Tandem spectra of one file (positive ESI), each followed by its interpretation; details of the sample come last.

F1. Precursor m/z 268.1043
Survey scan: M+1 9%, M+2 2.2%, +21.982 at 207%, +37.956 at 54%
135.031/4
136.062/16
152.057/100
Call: [M+H]+, C10H13N5O4, c1nc2c(O)nc(=N)[nH]c2n1C1CC(O)C(CO)O1, 2'-Deoxyguanosine [level 2] No standard was run, so an isomer is possible. (Purine nucleosides). tR 275 s. CE 40.
Assigned peaks: 152.057 = C5H6N5O+ from *n1cnc2c(O)nc(=N)[nH]c21; 135.031 = C5H3N4O+

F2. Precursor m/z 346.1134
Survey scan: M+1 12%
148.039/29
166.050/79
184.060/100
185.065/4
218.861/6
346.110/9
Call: Ion C14H20NO9+, likely [M+H]+ of C14H19NO9; structure open. tR 276 s. CE 40.
Assigned peaks: 184.060 = C8H10NO4+; 166.050 = C8H8NO3+; 148.039 = C8H6NO2+

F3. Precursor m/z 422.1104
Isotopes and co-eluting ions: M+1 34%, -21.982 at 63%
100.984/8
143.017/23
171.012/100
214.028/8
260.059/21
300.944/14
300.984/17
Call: Ion C16H24NO10S+, likely [M+H]+ of C16H23NO10S; structure open. tR 277 s. CE 40.
Assigned peaks: 260.059 = C10H14NO5S+; 171.012 = C7H7O3S+; 143.017 = C6H7O2S+

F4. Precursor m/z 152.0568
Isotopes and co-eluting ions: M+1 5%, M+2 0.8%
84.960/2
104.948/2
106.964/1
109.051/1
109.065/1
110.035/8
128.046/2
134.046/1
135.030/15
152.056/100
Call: C5H5N5O, seen as [M+H]+. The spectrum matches guanine, Nc1nc(O)c2[nH]cnc2n1 (MSI level 2). Stereochemistry is not determined. Compound class: Imidazopyrimidines. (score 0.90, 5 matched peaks) Co-elutes with F1, which gives this ion as a fragment: possibly formed in the source. tR 278 s. CE 40.
Assigned peaks: 152.056 = C5H6N5O+ (precursor); 135.030 = C5H3N4O+ loss of NH3; 134.046 = C5H4N5+ loss of H2O; 110.035 = C4H4N3O+ loss of CH2N2; 109.051 = C4H5N4+ loss of HNCO

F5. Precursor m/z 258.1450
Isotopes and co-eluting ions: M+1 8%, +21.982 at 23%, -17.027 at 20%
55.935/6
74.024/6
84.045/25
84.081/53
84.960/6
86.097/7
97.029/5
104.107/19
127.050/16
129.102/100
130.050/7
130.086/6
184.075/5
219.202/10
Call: Best ion formula, uncertain: C11H20N3O4+. Class: Carboxylic acids and derivatives. tR 280 s. CE 40.
Assigned peaks: 130.086 = C6H12NO2+; 130.050 = C5H8NO3+; 129.102 = C6H13N2O+; 127.050 = C5H7N2O2+; 104.107 = C5H14NO+; 97.029 = C5H5O2+; 86.097 = C5H12N+; 84.081 = C5H10N+; 84.045 = C4H6NO+; 74.024 = C2H4NO2+

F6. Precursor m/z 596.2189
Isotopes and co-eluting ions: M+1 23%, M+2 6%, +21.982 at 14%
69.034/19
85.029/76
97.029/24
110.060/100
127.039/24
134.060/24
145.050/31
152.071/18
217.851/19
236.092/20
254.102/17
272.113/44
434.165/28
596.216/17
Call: The ion is C24H38NO16+. tR 281 s. CE 40.
Assigned peaks: 596.216 = C24H38NO16+ (precursor); 434.165 = C18H28NO11+; 272.113 = C12H18NO6+; 254.102 = C12H16NO5+; 236.092 = C12H14NO4+; 152.071 = C8H10NO2+; 145.050 = C6H9O4+; 134.060 = C8H8NO+; 127.039 = C6H7O3+; 110.060 = C6H8NO+; 97.029 = C5H5O2+; 85.029 = C4H5O2+; 69.034 = C4H5O+

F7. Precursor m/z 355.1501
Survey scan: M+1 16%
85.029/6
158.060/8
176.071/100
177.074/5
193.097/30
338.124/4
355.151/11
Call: Ion C16H23N2O7+, likely [M+H]+ of C16H22N2O7; structure open. tR 282 s. CE 40.
Assigned peaks: 355.151 = C16H23N2O7+ (precursor); 338.124 = C16H20NO7+ loss of NH3; 193.097 = C10H13N2O2+; 176.071 = C10H10NO2+; 158.060 = C10H8NO+; 85.029 = C4H5O2+

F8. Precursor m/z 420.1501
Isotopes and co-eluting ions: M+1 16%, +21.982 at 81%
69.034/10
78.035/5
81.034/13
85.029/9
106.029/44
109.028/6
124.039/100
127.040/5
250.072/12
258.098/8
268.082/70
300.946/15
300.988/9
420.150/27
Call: Ion C17H26NO11+, likely [M+H]+ of C17H25NO11; structure open. Class: Fatty Acyls. tR 282 s. CE 40.
Assigned peaks: 420.150 = C17H26NO11+ (precursor); 268.082 = C12H14NO6+; 258.098 = C11H16NO6+; 127.040 = C6H7O3+; 124.039 = C6H6NO2+; 109.028 = C6H5O2+; 106.029 = C6H4NO+; 85.029 = C4H5O2+; 81.034 = C5H5O+; 78.035 = C5H4N+; 69.034 = C4H5O+
Possible structures for C17H25NO11 [M+H]+ (probability): 16% O=C(OCC1OC(OCC(O)C(O)C(O)CO)C(O)C(O)C1O)c1cccnc1 (in silico); 3% O=C(OCC1OC(OC(C(O)CO)C(O)CO)C(O)C(O)C1O)c1cccnc1 (in silico); 3% O=C(OCC1OC(OC(CO)C(O)C(O)CO)C(O)C(O)C1O)c1cccnc1 (in silico); 78% other

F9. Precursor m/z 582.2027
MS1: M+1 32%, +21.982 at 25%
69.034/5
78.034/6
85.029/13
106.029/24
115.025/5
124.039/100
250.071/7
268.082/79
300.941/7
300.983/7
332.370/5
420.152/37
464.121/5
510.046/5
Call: Formula only (level 4): ion C23H36NO16+; adduct uncertain. tR 283 s. CE 40.
Assigned peaks: 464.121 = C21H22NO11+; 420.152 = C17H26NO11+; 268.082 = C12H14NO6+; 250.071 = C12H12NO5+; 85.029 = C4H5O2+; 69.034 = C4H5O+

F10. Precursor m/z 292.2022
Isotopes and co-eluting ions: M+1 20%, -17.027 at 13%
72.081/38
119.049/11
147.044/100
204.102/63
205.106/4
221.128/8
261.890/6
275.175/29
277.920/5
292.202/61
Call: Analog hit: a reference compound | NCCCCNCCCNC(=O)C=Cc1ccccc1 | [M+H]+ | delta +15.9949 | +O. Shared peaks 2, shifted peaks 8. Likely C16H25N3O2, observed as [M+H]+. Probably an extra oxygen (hydroxylated or oxidized form); the site is not known. Treat the relationship as a lead only. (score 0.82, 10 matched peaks). tR 283 s. CE 40.
Assigned peaks: 292.202 = C16H26N3O2+ (precursor); 275.175 = C16H23N2O2+ loss of NH3; 221.128 = C12H17N2O2+ loss of C4H9N; 204.102 = C12H14NO2+ loss of C4H12N2; 147.044 = C9H7O2+; 119.049 = C8H7O+; 72.081 = C4H10N+

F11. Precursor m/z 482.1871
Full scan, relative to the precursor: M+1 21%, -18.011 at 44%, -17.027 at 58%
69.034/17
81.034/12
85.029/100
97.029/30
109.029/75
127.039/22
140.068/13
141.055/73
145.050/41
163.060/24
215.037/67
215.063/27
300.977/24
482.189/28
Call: The ion is C19H32NO13+. tR 283 s. CE 40.
Assigned peaks: 482.189 = C19H32NO13+ (precursor); 163.060 = C6H11O5+; 145.050 = C6H9O4+; 141.055 = C7H9O3+; 127.039 = C6H7O3+; 109.029 = C6H5O2+; 97.029 = C5H5O2+; 85.029 = C4H5O2+; 81.034 = C5H5O+; 69.034 = C4H5O+

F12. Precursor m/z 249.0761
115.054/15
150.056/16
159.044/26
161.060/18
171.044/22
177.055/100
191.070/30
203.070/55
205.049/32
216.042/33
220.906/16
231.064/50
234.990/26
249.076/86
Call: The ion is C13H13O5+. tR 284 s. CE 40.
Assigned peaks: 249.076 = C13H13O5+ (precursor); 216.042 = C12H8O4+•; 205.049 = C11H9O4+ loss of C2H4O; 203.070 = C12H11O3+ loss of CH2O2; 177.055 = C10H9O3+ loss of C3H4O2; 171.044 = C11H7O2+ loss of C2H6O3; 161.060 = C10H9O2+ loss of C3H4O3; 159.044 = C10H7O2+ loss of C3H6O3; 115.054 = C9H7+

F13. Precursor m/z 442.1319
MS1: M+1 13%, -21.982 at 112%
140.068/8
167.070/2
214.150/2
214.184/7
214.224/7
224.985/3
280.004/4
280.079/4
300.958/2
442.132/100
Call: Ion C17H25NNaO11+, likely [M+Na]+ of C17H25NO11; structure open. This ion alone may not settle the call. tR 284 s. CE 40.
Assigned peaks: 442.132 = C17H25NNaO11+ (precursor); 280.079 = C11H15NNaO6+; 224.985 = C3H6NaO10+; 167.070 = C9H11O3+; 140.068 = C5H11NNaO2+

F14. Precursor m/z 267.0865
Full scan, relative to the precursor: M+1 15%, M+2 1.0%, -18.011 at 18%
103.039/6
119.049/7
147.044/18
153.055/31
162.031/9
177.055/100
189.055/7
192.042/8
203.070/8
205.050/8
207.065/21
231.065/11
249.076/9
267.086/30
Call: The ion is C13H15O6+. tR 284 s. CE 40.
Assigned peaks: 267.086 = C13H15O6+ (precursor); 249.076 = C13H13O5+ loss of H2O; 231.065 = C13H11O4+ loss of 2 H2O; 207.065 = C11H11O4+ loss of C2H4O2; 205.050 = C11H9O4+ loss of C2H6O2; 203.070 = C12H11O3+ loss of CH2O2 + H2O; 189.055 = C11H9O3+ loss of C2H6O3; 177.055 = C10H9O3+ loss of C3H6O3; 153.055 = C8H9O3+; 147.044 = C9H7O2+; 119.049 = C8H7O+; 103.039 = C4H7O3+

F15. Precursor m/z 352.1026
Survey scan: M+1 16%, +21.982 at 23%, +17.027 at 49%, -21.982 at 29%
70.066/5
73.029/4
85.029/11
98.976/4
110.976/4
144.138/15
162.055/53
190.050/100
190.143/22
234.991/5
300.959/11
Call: The ion is C16H18NO8+. tR 284 s. CE 40.
Assigned peaks: 190.050 = C10H8NO3+; 162.055 = C9H8NO2+; 85.029 = C4H5O2+; 73.029 = C3H5O2+; 70.066 = C4H8N+

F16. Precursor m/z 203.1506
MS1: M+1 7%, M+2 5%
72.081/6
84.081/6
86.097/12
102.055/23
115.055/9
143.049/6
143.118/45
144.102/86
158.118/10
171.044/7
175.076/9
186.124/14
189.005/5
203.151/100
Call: The ion is C8H19N4O2+. Class: Carboxylic acids and derivatives. tR 285 s. CE 40.
Assigned peaks: 203.151 = C8H19N4O2+ (precursor); 186.124 = C8H16N3O2+ loss of NH3; 144.102 = C7H14NO2+ loss of CH5N3; 143.118 = C7H15N2O+ loss of CH4N2O; 102.055 = C4H8NO2+; 86.097 = C5H12N+; 84.081 = C5H10N+; 72.081 = C4H10N+

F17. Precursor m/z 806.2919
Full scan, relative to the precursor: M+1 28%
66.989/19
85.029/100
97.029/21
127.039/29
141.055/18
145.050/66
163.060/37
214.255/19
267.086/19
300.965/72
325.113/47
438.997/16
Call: Ion C31H52NO23+, likely [M+NH4]+ of C31H48O23; structure open. tR 285 s. CE 40.
Assigned peaks: 325.113 = C12H21O10+; 267.086 = C13H15O6+; 163.060 = C6H11O5+; 145.050 = C6H9O4+; 141.055 = C7H9O3+; 127.039 = C6H7O3+; 97.029 = C5H5O2+; 85.029 = C4H5O2+
Possible structures for C31H48O23 [M+NH4]+ (probability): 11% COc1cc(OC2OC(COC3OC(COC4OC(COC5OC(CO)C(O)C(O)C5O)C(O)C(O)C4O)C(O)C(O)C3O)C(O)C(O)C2O)ccc1O; 89% other

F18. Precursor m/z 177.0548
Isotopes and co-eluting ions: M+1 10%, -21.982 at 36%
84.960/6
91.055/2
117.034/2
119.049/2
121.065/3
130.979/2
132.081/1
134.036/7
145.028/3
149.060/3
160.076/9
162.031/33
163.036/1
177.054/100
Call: The ion is C10H9O3+. tR 286 s. CE 40.
Assigned peaks: 177.054 = C10H9O3+ (precursor); 162.031 = C9H6O3+•; 149.060 = C9H9O2+ loss of CO; 145.028 = C9H5O2+ loss of CH4O; 134.036 = C8H6O2+•; 121.065 = C8H9O+ loss of C2O2; 119.049 = C8H7O+ loss of C2H2O2; 117.034 = C8H5O+ loss of C2H4O2; 91.055 = C7H7+ loss of C3H2O3

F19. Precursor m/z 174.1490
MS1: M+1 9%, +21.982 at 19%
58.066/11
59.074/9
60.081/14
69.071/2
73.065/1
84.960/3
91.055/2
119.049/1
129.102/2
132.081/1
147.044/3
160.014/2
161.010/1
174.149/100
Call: The ion is C9H20NO2+. tR 286 s. CE 40.
Assigned peaks: 174.149 = C9H20NO2+ (precursor); 91.055 = C7H7+ loss of C2H13NO2; 73.065 = C4H9O+; 69.071 = C5H9+; 60.081 = C3H10N+; 58.066 = C3H8N+

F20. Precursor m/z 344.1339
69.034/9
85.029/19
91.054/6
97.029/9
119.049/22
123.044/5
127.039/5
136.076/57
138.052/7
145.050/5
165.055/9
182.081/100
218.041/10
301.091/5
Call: Ion C15H22NO8+, likely [M+H]+ of C15H21NO8; structure open. Class: Carboxylic acids and derivatives. tR 287 s. CE 40.
Assigned peaks: 182.081 = C9H12NO3+; 165.055 = C9H9O3+; 145.050 = C6H9O4+; 136.076 = C8H10NO+; 127.039 = C6H7O3+; 123.044 = C7H7O2+; 119.049 = C8H7O+; 97.029 = C5H5O2+; 91.054 = C7H7+; 85.029 = C4H5O2+; 69.034 = C4H5O+
Possible structures for C15H21NO8 [M+H]+ (probability): 27% beta-Glucopyranosyl-O-tyrosine, NC(Cc1ccc(OC2OC(CO)C(O)C(O)C2O)cc1)C(=O)O; 24% O=C(O)C(Cc1ccc(O)cc1)NC1OC(CO)C(O)C(O)C1O; 49% other

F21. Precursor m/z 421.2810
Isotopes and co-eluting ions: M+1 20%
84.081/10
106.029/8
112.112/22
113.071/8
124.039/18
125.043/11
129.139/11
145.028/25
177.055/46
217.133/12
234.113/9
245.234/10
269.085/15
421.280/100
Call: Ion C22H37N4O4+, likely [M+H]+ of C22H36N4O4; structure open. tR 287 s. CE 40.
Assigned peaks: 421.280 = C22H37N4O4+ (precursor); 245.234 = C12H29N4O+; 234.113 = C13H16NO3+; 217.133 = C13H17N2O+; 177.055 = C10H9O3+; 145.028 = C9H5O2+; 129.139 = C7H17N2+; 124.039 = C6H6NO2+; 113.071 = C5H9N2O+; 112.112 = C7H14N+; 106.029 = C6H4NO+; 84.081 = C5H10N+
Possible structures for C22H36N4O4 [M+H]+ (probability): 6% COc1cc(C=CC(=O)N(CCCN)CCCCNCCCNC(C)=O)ccc1O (in silico); 5% COc1cc(C=CC(=O)NCCCNCCCCNCCCNC(C)=O)ccc1O (in silico); 89% other

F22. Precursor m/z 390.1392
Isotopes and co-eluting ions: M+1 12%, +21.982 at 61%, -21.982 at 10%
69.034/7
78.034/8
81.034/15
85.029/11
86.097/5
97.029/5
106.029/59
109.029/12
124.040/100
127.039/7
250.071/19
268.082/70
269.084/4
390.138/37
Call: The ion is C16H24NO10+. tR 289 s. CE 40.
Assigned peaks: 390.138 = C16H24NO10+ (precursor); 268.082 = C12H14NO6+; 127.039 = C6H7O3+; 124.040 = C6H6NO2+; 109.029 = C6H5O2+; 106.029 = C6H4NO+; 97.029 = C5H5O2+; 86.097 = C5H12N+; 85.029 = C4H5O2+; 81.034 = C5H5O+; 78.034 = C5H4N+; 69.034 = C4H5O+

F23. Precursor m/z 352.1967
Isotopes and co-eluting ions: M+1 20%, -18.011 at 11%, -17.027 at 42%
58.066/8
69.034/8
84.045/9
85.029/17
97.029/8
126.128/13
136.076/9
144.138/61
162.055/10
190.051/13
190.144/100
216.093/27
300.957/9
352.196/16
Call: Ion C15H30NO8+, likely [M+H]+ of C15H29NO8; structure open. tR 289 s. CE 40.
Assigned peaks: 352.196 = C15H30NO8+ (precursor); 190.144 = C9H20NO3+; 190.051 = C10H8NO3+; 162.055 = C9H8NO2+; 144.138 = C8H18NO+; 136.076 = C8H10NO+; 126.128 = C8H16N+; 97.029 = C5H5O2+; 85.029 = C4H5O2+; 84.045 = C4H6NO+; 69.034 = C4H5O+; 58.066 = C3H8N+

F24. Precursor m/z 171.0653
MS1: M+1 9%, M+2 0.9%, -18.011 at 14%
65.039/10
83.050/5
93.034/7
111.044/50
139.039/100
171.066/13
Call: The ion is C8H11O4+. tR 289 s. CE 40.
Assigned peaks: 171.066 = C8H11O4+ (precursor); 139.039 = C7H7O3+ loss of CH4O; 111.044 = C6H7O2+ loss of C2H4O2; 93.034 = C6H5O+ loss of C2H6O3; 83.050 = C5H7O+ loss of C3H4O3; 65.039 = C5H5+

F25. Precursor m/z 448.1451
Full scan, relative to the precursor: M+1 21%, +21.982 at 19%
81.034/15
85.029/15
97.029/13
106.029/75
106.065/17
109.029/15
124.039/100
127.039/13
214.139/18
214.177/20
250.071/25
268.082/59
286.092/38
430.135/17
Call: Ion C18H26NO12+, likely [M+H]+ of C18H25NO12; structure open. tR 290 s. CE 40.
Assigned peaks: 430.135 = C18H24NO11+ loss of H2O; 268.082 = C12H14NO6+; 250.071 = C12H12NO5+; 127.039 = C6H7O3+; 124.039 = C6H6NO2+; 109.029 = C6H5O2+; 106.065 = C7H8N+; 106.029 = C6H4NO+; 97.029 = C5H5O2+; 85.029 = C4H5O2+; 81.034 = C5H5O+

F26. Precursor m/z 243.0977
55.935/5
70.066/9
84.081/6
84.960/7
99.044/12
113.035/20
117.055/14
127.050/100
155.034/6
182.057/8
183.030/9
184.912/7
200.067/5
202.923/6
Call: Ion C10H15N2O5+, likely [M+H]+ of C10H14N2O5; structure open. tR 291 s. CE 40.
Assigned peaks: 183.030 = C8H7O5+ loss of C2H8N2; 155.034 = C7H7O4+ loss of C3H8N2O; 127.050 = C5H7N2O2+; 117.055 = C5H9O3+; 113.035 = C4H5N2O2+; 99.044 = C5H7O2+; 84.081 = C5H10N+; 70.066 = C4H8N+
Possible structures for C10H14N2O5 [M+H]+ (probability): 9% Thymidine, Cc1cn(C2CC(O)C(CO)O2)c(=O)[nH]c1=O; 3% CC(=O)C1=NC(=O)N(C2CC(O)C(CO)O2)C1; 88% other

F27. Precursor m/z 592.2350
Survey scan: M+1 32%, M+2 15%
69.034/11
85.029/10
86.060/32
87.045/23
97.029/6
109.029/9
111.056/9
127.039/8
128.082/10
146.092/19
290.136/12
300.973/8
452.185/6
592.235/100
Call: Ion C24H38N3O14+, likely [M+H]+ of C24H37N3O14; structure open. tR 292 s. CE 40.
Assigned peaks: 592.235 = C24H38N3O14+ (precursor); 290.136 = C11H20N3O6+; 146.092 = C5H12N3O2+; 128.082 = C5H10N3O+; 127.039 = C6H7O3+; 111.056 = C5H7N2O+; 109.029 = C6H5O2+; 97.029 = C5H5O2+; 87.045 = C4H7O2+; 86.060 = C4H8NO+; 85.029 = C4H5O2+; 69.034 = C4H5O+

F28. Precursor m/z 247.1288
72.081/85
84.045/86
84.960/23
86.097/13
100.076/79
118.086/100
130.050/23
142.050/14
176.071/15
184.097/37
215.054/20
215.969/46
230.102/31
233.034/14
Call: The ion is C10H19N2O5+. Class: Carboxylic acids and derivatives. tR 293 s. CE 40.
Assigned peaks: 230.102 = C10H16NO5+ loss of NH3; 184.097 = C9H14NO3+ loss of CH5NO2; 176.071 = C10H10NO2+ loss of H9NO3; 142.050 = C6H8NO3+; 130.050 = C5H8NO3+; 118.086 = C5H12NO2+; 100.076 = C5H10NO+; 86.097 = C5H12N+; 84.045 = C4H6NO+; 72.081 = C4H10N+
Possible structures for C10H18N2O5 [M+H]+ (probability): 21% 2-amino-5-[[(1S)-1-carboxybutyl]amino]-5-oxopentanoic acid, CCCC(NC(=O)CCC(N)C(=O)O)C(=O)O; 20% gamma-glutamylvaline, CC(C)C(NC(=O)CCC(N)C(=O)O)C(=O)O; 59% other

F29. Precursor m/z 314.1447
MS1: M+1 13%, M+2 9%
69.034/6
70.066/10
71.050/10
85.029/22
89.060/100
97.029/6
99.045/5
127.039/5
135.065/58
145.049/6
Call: Ion C11H24NO9+, likely [M+NH4]+ of C11H20O9; structure open. tR 293 s. CE 40.
Assigned peaks: 145.049 = C6H9O4+; 135.065 = C5H11O4+; 127.039 = C6H7O3+; 99.045 = C5H7O2+; 97.029 = C5H5O2+; 89.060 = C4H9O2+; 85.029 = C4H5O2+; 71.050 = C4H7O+; 69.034 = C4H5O+

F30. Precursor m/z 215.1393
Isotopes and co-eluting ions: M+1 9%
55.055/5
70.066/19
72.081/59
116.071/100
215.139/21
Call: Putatively Valylproline (C10H18N2O3, [M+H]+): CC(C)C(N)C(=O)N1CCCC1C(=O)O. (Carboxylic acids and derivatives). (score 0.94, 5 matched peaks). tR 294 s. CE 40.
Assigned peaks: 215.139 = C10H19N2O3+ (precursor); 116.071 = C5H10NO2+ from *N1CCCC1C(=O)O; 72.081 = C4H10N+ valine immonium; 70.066 = C4H8N+ pyrrolinium (proline/pyrrolidine immonium); 55.055 = C4H7+

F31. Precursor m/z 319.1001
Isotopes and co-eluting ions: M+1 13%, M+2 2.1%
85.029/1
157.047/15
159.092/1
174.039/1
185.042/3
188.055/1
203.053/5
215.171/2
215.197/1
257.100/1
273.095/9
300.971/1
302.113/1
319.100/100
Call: Ion C11H20NaO9+, likely [M+Na]+ of C11H20O9; structure open. tR 295 s. CE 40.
Assigned peaks: 319.100 = C11H20NaO9+ (precursor); 273.095 = C10H18NaO7+ loss of CH2O2; 257.100 = C10H18NaO6+ loss of CH2O3; 203.053 = C6H12NaO6+; 185.042 = C6H10NaO5+; 157.047 = C5H10NaO4+; 85.029 = C4H5O2+

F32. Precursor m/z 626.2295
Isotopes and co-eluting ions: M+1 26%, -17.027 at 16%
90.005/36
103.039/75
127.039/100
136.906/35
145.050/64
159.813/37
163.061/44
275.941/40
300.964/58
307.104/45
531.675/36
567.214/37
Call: The ion is C25H40NO17+. tR 298 s. CE 40.
Assigned peaks: 307.104 = C12H19O9+; 163.061 = C6H11O5+; 145.050 = C6H9O4+; 127.039 = C6H7O3+; 103.039 = C4H7O3+

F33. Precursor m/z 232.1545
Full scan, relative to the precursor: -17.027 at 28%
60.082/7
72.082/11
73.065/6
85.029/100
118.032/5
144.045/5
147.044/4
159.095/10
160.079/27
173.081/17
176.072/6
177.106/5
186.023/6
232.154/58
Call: CAR 4:0, C11H21NO4, [M+H]+; acylcarnitine by its class-specific fragments. The spectrum gives chain length, not branching or attachment site. tR 299 s. CE 40.
Assigned peaks: 232.154 = C11H22NO4+ (precursor); 173.081 = C8H13O4+ loss of C3H9N; 85.029 = C4H5O2+; 73.065 = C4H9O+; 72.082 = C4H10N+; 60.082 = C3H10N+

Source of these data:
Species: Triticum aestivum
Instrument: Thermo Q Exactive HF-X Orbitrap
Material: grain
Extract: 80% methanol
Method: positive polarity, C18
Strain: Zhoumai 22
Sample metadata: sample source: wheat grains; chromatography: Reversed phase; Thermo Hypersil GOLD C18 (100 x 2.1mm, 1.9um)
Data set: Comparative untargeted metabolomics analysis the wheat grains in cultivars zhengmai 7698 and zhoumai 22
